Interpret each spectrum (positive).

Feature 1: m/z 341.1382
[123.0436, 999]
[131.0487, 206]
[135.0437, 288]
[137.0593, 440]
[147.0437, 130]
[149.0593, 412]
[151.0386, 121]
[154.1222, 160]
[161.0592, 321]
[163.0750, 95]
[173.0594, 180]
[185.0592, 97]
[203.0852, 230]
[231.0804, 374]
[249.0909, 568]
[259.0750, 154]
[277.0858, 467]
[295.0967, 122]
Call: Ion formula C20H21O5+; adduct and structure open. Confidence 0.93. Elutes at 438 s.
Peak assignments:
123.0436 C7H7O2+
131.0487 C9H7O+
135.0437 C8H7O2+
137.0593 C8H9O2+
147.0437 C9H7O2+
149.0593 C9H9O2+
151.0386 C8H7O3+
161.0592 C10H9O2+
163.0750 C10H11O2+
173.0594 C11H9O2+
185.0592 C12H9O2+
203.0852 C16H11+
231.0804 C17H11O+
249.0909 C17H13O2+ (C3H8O3 lost)
259.0750 C18H11O2+ (C2H10O3 lost)
277.0858 C18H13O3+ (C2H8O2 lost)
295.0967 C18H15O4+ (C2H6O lost)

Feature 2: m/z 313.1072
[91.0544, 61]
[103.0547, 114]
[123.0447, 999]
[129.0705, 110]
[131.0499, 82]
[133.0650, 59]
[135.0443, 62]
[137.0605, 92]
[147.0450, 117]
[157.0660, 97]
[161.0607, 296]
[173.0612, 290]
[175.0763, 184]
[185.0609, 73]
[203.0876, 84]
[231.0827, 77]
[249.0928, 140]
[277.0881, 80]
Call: Ion formula C18H17O5+; adduct and structure open. Another ion of the same compound would help confirm this. Confidence 0.97. Elutes at 441 s.
Peak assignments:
91.0544 C7H7+
103.0547 C8H7+
123.0447 C7H7O2+
129.0705 C10H9+
133.0650 C9H9O+
135.0443 C8H7O2+

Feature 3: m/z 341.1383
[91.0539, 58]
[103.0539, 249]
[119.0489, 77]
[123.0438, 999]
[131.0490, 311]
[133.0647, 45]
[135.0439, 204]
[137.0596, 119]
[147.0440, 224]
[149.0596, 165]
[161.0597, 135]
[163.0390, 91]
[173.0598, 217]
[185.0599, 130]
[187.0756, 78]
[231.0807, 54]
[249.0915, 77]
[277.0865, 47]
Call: Ion formula C20H21O5+; adduct and structure open. Confidence 1.00. Elutes at 442 s.
Peak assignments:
91.0539 C7H7+
103.0539 C8H7+
119.0489 C8H7O+
123.0438 C7H7O2+
131.0490 C9H7O+
133.0647 C9H9O+
135.0439 C8H7O2+
137.0596 C8H9O2+
147.0440 C9H7O2+
149.0596 C9H9O2+
161.0597 C10H9O2+
163.0390 C9H7O3+
173.0598 C11H9O2+
185.0599 C12H9O2+
187.0756 C12H11O2+
231.0807 C17H11O+
249.0915 C17H13O2+ (C3H8O3 lost)

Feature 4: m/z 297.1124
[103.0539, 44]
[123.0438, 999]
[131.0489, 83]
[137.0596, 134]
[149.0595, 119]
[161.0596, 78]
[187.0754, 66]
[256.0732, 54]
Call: Ion formula C18H17O4+; adduct and structure open. Confidence 1.00. Elutes at 442 s.
Peak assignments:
103.0539 C8H7+
123.0438 C7H7O2+
131.0489 C9H7O+
137.0596 C8H9O2+
149.0595 C9H9O2+
161.0596 C10H9O2+
187.0754 C12H11O2+

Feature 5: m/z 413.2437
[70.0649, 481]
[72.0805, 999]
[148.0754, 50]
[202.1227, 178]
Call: Best ion formula, uncertain: C24H33N2O4+. Confidence 0.75. Elutes at 443 s.
Peak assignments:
70.0649 C4H8N+
72.0805 C4H10N+
148.0754 C9H10NO+
202.1227 C13H16NO+

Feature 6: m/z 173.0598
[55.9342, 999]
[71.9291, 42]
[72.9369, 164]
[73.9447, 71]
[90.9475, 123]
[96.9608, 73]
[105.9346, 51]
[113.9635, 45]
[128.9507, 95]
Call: Unassigned. Elutes at 444 s.

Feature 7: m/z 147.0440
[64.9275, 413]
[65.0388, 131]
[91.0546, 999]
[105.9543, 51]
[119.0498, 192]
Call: Ion formula C9H7O2+; adduct and structure open. Confidence 1.00. Elutes at 444 s.
Peak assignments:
65.0388 C5H5+ (C4H2O2 lost)
91.0546 C7H7+ (C2O2 lost)
119.0498 C8H7O+ (CO lost)

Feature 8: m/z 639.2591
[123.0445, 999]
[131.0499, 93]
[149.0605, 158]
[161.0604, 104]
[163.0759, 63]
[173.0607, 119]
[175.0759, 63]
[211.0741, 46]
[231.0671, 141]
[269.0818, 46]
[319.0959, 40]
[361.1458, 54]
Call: Unassigned. Elutes at 445 s.

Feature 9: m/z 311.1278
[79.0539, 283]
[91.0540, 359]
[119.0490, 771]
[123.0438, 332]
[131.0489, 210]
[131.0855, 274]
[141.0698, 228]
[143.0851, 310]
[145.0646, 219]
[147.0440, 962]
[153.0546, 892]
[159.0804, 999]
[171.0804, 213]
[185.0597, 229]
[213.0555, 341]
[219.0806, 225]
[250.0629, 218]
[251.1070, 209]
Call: Ion formula C19H19O4+; adduct and structure open. Confidence 0.99. Elutes at 446 s.
Peak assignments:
79.0539 C6H7+
91.0540 C7H7+
119.0490 C8H7O+
123.0438 C7H7O2+
131.0489 C9H7O+
131.0855 C10H11+
141.0698 C11H9+
143.0851 C11H11+
145.0646 C10H9O+
147.0440 C9H7O2+
153.0546 C8H9O3+
159.0804 C11H11O+
171.0804 C12H11O+
185.0597 C12H9O2+
219.0806 C16H11O+ (C3H8O3 lost)
250.0629 C16H10O3+•
251.1070 C17H15O2+ (C2H4O2 lost)

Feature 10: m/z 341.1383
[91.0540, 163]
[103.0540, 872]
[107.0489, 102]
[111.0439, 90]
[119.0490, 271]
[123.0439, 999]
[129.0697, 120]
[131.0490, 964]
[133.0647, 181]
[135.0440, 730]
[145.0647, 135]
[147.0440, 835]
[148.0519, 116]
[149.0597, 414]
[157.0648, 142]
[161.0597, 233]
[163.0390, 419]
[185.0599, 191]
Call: Ion formula C20H21O5+; adduct and structure open. Confidence 1.00. Elutes at 447 s.
Peak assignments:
91.0540 C7H7+
103.0540 C8H7+
107.0489 C7H7O+
111.0439 C6H7O2+
119.0490 C8H7O+
123.0439 C7H7O2+
129.0697 C10H9+
131.0490 C9H7O+
133.0647 C9H9O+
135.0440 C8H7O2+
145.0647 C10H9O+
147.0440 C9H7O2+
148.0519 C9H8O2+•
149.0597 C9H9O2+
157.0648 C11H9O+
161.0597 C10H9O2+
163.0390 C9H7O3+
185.0599 C12H9O2+

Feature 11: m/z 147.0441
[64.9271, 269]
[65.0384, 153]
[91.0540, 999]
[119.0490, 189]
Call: Ion formula C9H7O2+; adduct and structure open. May be an in-source fragment. Confidence 1.00. Elutes at 447 s.
Peak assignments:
65.0384 C5H5+ (C4H2O2 lost)
91.0540 C7H7+ (C2O2 lost)
119.0490 C8H7O+ (CO lost)

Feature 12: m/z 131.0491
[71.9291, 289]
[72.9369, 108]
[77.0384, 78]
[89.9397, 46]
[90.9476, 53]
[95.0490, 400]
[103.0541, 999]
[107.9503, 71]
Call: Ion formula C9H7O+; adduct and structure open. May be an in-source fragment. Confidence 1.00. Elutes at 448 s.
Peak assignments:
77.0384 C6H5+ (C3H2O lost)
103.0541 C8H7+ (CO lost)

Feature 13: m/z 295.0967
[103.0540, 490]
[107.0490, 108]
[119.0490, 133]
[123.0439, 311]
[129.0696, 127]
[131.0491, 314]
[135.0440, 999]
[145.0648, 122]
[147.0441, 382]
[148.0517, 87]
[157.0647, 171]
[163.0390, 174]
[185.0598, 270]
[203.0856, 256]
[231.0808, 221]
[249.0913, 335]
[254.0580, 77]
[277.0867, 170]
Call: Ion formula C18H15O4+; adduct and structure open. Confidence 0.99. Elutes at 448 s.
Peak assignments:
103.0540 C8H7+
107.0490 C7H7O+
119.0490 C8H7O+
123.0439 C7H7O2+
129.0696 C10H9+
131.0491 C9H7O+
135.0440 C8H7O2+
145.0648 C10H9O+
147.0441 C9H7O2+
157.0647 C11H9O+
163.0390 C9H7O3+
185.0598 C12H9O2+
203.0856 C16H11+ (C2H4O4 lost)
231.0808 C17H11O+ (CH2O2 + H2O lost)
249.0913 C17H13O2+ (CH2O2 lost)

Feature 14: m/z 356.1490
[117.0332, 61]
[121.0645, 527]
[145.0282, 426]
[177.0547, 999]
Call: Ion formula C20H22NO5+; adduct and structure open. Likely class: Cinnamic acids and derivatives. Confidence 1.00. Elutes at 449 s.
Peak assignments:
117.0332 C8H5O+
121.0645 C8H9O+
145.0282 C9H5O2+
177.0547 C10H9O3+

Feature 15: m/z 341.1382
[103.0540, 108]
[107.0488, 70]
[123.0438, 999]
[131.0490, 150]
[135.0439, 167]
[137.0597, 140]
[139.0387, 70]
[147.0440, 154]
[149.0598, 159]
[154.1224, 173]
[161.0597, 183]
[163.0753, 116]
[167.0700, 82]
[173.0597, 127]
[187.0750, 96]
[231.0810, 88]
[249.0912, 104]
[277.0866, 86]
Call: Ion formula C20H21O5+; adduct and structure open. Confidence 0.93. Elutes at 450 s.
Peak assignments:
103.0540 C8H7+
107.0488 C7H7O+
123.0438 C7H7O2+
131.0490 C9H7O+
135.0439 C8H7O2+
137.0597 C8H9O2+
139.0387 C7H7O3+
147.0440 C9H7O2+
149.0598 C9H9O2+
161.0597 C10H9O2+
163.0753 C10H11O2+
167.0700 C9H11O3+
173.0597 C11H9O2+
187.0750 C12H11O2+
249.0912 C17H13O2+ (C3H8O3 lost)

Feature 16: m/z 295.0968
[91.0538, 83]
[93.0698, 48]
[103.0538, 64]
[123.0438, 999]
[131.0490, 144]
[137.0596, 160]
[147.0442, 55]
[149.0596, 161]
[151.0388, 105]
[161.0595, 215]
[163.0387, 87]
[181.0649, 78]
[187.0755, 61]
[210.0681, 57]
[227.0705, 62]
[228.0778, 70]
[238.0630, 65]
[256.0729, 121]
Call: Ion formula C18H15O4+; adduct and structure open. Confidence 0.96. Elutes at 451 s.
Peak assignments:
91.0538 C7H7+
93.0698 C7H9+
103.0538 C8H7+
123.0438 C7H7O2+
131.0490 C9H7O+
137.0596 C8H9O2+
147.0442 C9H7O2+
149.0596 C9H9O2+
151.0388 C8H7O3+
161.0595 C10H9O2+
163.0387 C9H7O3+
181.0649 C13H9O+
187.0755 C12H11O2+
227.0705 C14H11O3+ (C4H4O lost)
256.0729 C15H12O4+•

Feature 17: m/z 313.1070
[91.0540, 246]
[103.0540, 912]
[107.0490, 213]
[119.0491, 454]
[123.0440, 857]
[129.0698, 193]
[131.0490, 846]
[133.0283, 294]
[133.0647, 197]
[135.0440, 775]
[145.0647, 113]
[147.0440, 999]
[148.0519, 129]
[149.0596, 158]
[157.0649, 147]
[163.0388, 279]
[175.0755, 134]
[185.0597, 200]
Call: Ion formula C18H17O5+; adduct and structure open. Confidence 1.00. Elutes at 452 s.
Peak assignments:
91.0540 C7H7+
103.0540 C8H7+
107.0490 C7H7O+
119.0491 C8H7O+
123.0440 C7H7O2+
129.0698 C10H9+
131.0490 C9H7O+
133.0283 C8H5O2+
133.0647 C9H9O+
135.0440 C8H7O2+
145.0647 C10H9O+
147.0440 C9H7O2+
148.0519 C9H8O2+•
149.0596 C9H9O2+
157.0649 C11H9O+
163.0388 C9H7O3+
175.0755 C11H11O2+
185.0597 C12H9O2+

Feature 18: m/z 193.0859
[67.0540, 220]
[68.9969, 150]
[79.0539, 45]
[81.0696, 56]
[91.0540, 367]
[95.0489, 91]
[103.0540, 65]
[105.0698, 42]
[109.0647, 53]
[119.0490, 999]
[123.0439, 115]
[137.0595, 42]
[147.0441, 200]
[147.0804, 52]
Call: Ion formula C11H13O3+; adduct and structure open. Confidence 1.00. Elutes at 453 s.
Peak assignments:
67.0540 C5H7+
68.9969 C3HO2+
79.0539 C6H7+
81.0696 C6H9+
91.0540 C7H7+
95.0489 C6H7O+ (C5H6O2 lost)
103.0540 C8H7+ (C3H6O3 lost)
105.0698 C8H9+ (C3H4O3 lost)
109.0647 C7H9O+ (C4H4O2 lost)
119.0490 C8H7O+ (C3H6O2 lost)
123.0439 C7H7O2+ (C4H6O lost)
137.0595 C8H9O2+ (C3H4O lost)
147.0441 C9H7O2+ (C2H6O lost)
147.0804 C10H11O+ (CH2O2 lost)

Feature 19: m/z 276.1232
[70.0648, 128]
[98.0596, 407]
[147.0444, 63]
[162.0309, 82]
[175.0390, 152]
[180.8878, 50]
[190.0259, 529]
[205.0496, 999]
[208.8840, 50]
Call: Likely formula C15H17NO4 ([M+H]+, ion C15H18NO4+). Confidence 0.99. Elutes at 453 s.
Structure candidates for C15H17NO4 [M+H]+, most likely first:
COc1cc2c(cc1C=CC(=O)N1CCCC1)OCO2 (49%)
COc1cc(C=CC(=O)N2CCCC2)cc2c1OCO2 (5%)
none of these (46%)
Peak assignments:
70.0648 C4H8N+
98.0596 C5H8NO+
147.0444 C9H7O2+
175.0390 C10H7O3+
190.0259 C10H6O4+•
205.0496 C11H9O4+ (C4H9N lost)

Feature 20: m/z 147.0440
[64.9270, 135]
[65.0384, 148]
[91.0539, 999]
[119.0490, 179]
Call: Ion formula C9H7O2+; adduct and structure open. Confidence 1.00. Elutes at 456 s.
Peak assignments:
65.0384 C5H5+ (C4H2O2 lost)
91.0539 C7H7+ (C2O2 lost)
119.0490 C8H7O+ (CO lost)

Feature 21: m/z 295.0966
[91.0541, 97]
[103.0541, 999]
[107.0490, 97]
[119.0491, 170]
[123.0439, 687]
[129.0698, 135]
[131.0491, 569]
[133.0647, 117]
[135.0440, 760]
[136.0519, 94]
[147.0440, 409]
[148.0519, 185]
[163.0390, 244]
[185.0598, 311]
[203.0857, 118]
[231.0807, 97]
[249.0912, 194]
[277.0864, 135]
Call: Likely formula C18H14O4 ([M+H]+, ion C18H15O4+). Confidence 0.78. Elutes at 456 s.
Peak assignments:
91.0541 C7H7+
103.0541 C8H7+
107.0490 C7H7O+
119.0491 C8H7O+
123.0439 C7H7O2+
129.0698 C10H9+
131.0491 C9H7O+
133.0647 C9H9O+
135.0440 C8H7O2+
147.0440 C9H7O2+
148.0519 C9H8O2+•
163.0390 C9H7O3+
185.0598 C12H9O2+
203.0857 C16H11+ (C2H4O4 lost)
231.0807 C17H11O+ (CH2O2 + H2O lost)
249.0912 C17H13O2+ (CH2O2 lost)

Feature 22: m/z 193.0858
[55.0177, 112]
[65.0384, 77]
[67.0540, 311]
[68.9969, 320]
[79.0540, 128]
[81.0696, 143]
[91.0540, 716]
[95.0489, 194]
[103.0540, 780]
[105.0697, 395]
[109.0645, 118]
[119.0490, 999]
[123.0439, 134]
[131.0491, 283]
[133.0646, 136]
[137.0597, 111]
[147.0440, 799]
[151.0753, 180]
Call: Ion formula C11H13O3+; adduct and structure open. Confidence 1.00. Elutes at 456 s.
Peak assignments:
55.0177 C3H3O+
65.0384 C5H5+
67.0540 C5H7+
68.9969 C3HO2+
79.0540 C6H7+
81.0696 C6H9+
91.0540 C7H7+
95.0489 C6H7O+ (C5H6O2 lost)
103.0540 C8H7+ (C3H6O3 lost)
105.0697 C8H9+ (C3H4O3 lost)
109.0645 C7H9O+ (C4H4O2 lost)
119.0490 C8H7O+ (C3H6O2 lost)
123.0439 C7H7O2+ (C4H6O lost)
131.0491 C9H7O+ (C2H6O2 lost)
133.0646 C9H9O+ (C2H4O2 lost)
137.0597 C8H9O2+ (C3H4O lost)
147.0440 C9H7O2+ (C2H6O lost)
151.0753 C9H11O2+ (C2H2O lost)

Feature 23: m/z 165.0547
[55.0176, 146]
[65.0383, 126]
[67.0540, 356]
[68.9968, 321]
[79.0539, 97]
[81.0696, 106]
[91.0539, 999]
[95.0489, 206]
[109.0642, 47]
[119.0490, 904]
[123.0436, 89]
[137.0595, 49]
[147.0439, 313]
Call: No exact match. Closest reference: 1,3,6,8-Tetrahydroxynaphthalene, Oc1cc(O)c2c(O)cc(O)cc2c1 ([M+H]+ 193.0495), shifted by -27.9949 (-CO). So [M+H]+ of C9H8O3. The formula is firmer than the structure. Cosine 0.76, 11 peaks. Elutes at 457 s.
Peak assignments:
55.0176 C3H3O+
65.0383 C5H5+
67.0540 C5H7+ (C4H2O3 lost)
68.9968 C3HO2+ (C6H8O lost)
79.0539 C6H7+ (C3H2O3 lost)
81.0696 C6H9+ (C3O3 lost)
91.0539 C7H7+ (C2H2O3 lost)
95.0489 C6H7O+ (C3H2O2 lost)
109.0642 C7H9O+ (C2O2 lost)
119.0490 C8H7O+ (CH2O2 lost)
123.0436 C7H7O2+ (C2H2O lost)
137.0595 C8H9O2+ (CO lost)
147.0439 C9H7O2+ (H2O lost)

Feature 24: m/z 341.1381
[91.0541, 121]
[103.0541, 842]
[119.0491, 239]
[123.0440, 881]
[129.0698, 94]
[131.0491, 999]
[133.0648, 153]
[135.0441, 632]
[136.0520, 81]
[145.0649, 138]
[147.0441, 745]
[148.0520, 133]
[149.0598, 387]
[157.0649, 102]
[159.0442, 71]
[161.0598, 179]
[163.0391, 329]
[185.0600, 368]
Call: Ion formula C20H21O5+; adduct and structure open. Confidence 1.00. Elutes at 457 s.
Peak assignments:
91.0541 C7H7+
103.0541 C8H7+
119.0491 C8H7O+
123.0440 C7H7O2+
129.0698 C10H9+
131.0491 C9H7O+
133.0648 C9H9O+
135.0441 C8H7O2+
145.0649 C10H9O+
147.0441 C9H7O2+
148.0520 C9H8O2+•
149.0598 C9H9O2+
157.0649 C11H9O+
159.0442 C10H7O2+
161.0598 C10H9O2+
163.0391 C9H7O3+
185.0600 C12H9O2+

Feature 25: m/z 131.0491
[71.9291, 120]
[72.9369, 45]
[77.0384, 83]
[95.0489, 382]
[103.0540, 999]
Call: Ion formula C9H7O+; adduct and structure open. Confidence 1.00. Elutes at 457 s.
Peak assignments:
77.0384 C6H5+ (C3H2O lost)
103.0540 C8H7+ (CO lost)

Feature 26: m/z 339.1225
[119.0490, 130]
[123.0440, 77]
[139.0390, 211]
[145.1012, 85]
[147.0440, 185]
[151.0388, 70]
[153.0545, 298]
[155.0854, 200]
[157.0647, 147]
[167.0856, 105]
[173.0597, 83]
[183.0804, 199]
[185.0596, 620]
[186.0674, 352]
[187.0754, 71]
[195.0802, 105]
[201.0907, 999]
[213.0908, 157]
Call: Ion formula C20H19O5+; adduct and structure open. Confidence 0.99. Elutes at 458 s.
Peak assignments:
119.0490 C8H7O+
123.0440 C7H7O2+
139.0390 C7H7O3+
145.1012 C11H13+
147.0440 C9H7O2+
151.0388 C8H7O3+
153.0545 C8H9O3+
155.0854 C12H11+
157.0647 C11H9O+
167.0856 C13H11+
173.0597 C11H9O2+
183.0804 C13H11O+
185.0596 C12H9O2+
186.0674 C12H10O2+•
187.0754 C12H11O2+
195.0802 C14H11O+
201.0907 C13H13O2+
213.0908 C14H13O2+

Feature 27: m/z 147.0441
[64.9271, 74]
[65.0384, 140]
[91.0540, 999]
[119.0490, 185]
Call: Ion formula C9H7O2+; adduct and structure open. Confidence 1.00. Elutes at 458 s.
Peak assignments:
65.0384 C5H5+ (C4H2O2 lost)
91.0540 C7H7+ (C2O2 lost)
119.0490 C8H7O+ (CO lost)

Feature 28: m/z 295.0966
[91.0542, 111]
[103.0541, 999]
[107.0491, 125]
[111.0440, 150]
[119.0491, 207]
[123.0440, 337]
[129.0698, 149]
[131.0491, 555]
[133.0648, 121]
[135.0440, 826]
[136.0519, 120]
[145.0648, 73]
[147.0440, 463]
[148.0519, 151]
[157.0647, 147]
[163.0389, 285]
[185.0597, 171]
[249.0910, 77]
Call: Ion formula C18H15O4+; adduct and structure open. Confidence 0.99. Elutes at 459 s.
Peak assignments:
91.0542 C7H7+
103.0541 C8H7+
107.0491 C7H7O+
111.0440 C6H7O2+
119.0491 C8H7O+
123.0440 C7H7O2+
129.0698 C10H9+
131.0491 C9H7O+
133.0648 C9H9O+
135.0440 C8H7O2+
136.0519 C8H8O2+•
145.0648 C10H9O+
147.0440 C9H7O2+
148.0519 C9H8O2+•
157.0647 C11H9O+
163.0389 C9H7O3+
185.0597 C12H9O2+
249.0910 C17H13O2+ (CH2O2 lost)

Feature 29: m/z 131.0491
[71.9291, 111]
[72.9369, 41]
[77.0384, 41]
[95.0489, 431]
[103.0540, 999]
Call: Ion formula C9H7O+; adduct and structure open. Confidence 1.00. Elutes at 460 s.
Peak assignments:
77.0384 C6H5+ (C3H2O lost)
103.0540 C8H7+ (CO lost)

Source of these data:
Organism: Piper
MS platform: Orbitrap ID-X
Preparation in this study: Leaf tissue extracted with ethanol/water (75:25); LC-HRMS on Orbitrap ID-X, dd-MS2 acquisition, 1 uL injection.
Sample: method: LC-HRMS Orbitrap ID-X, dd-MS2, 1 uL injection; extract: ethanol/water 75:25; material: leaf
Title: Piper Plants LC-HRMS Screening
Repository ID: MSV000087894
